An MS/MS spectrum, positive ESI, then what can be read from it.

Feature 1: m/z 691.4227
strong [>15%]: 109.0701 121.0715 133.0737 147.0909 [C9H11N2+] 149.0704 [C8H9N2O+] 356.1852 387.2458 567.3806 613.3900 [C31H47F2N10O+ loss of C2H6O3] 614.3937 655.4045 673.4100 [C33H51F2N10O3+ loss of H2O] 688.3923 689.4057
Annotation?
Best formula C33H52F2N10O4 as [M+H]+; not identified further. Eluted at 387 s.

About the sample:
Organism: Sarcophyton glaucum
Mass spectrometer: maXis
Study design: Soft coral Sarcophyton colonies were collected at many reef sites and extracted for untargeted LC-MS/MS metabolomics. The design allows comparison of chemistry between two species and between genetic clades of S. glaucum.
This injection: method: C18 reverse phase, ESI positive, maXis; material: soft coral tissue, dried; genotype: clade F; extract: dichloromethane-methanol (1:1); latitude and longitude as deposited: 7.18 N, 134.36 E
Project: Sarcophyton coral samples from Palau
Keywords: coral
Accession: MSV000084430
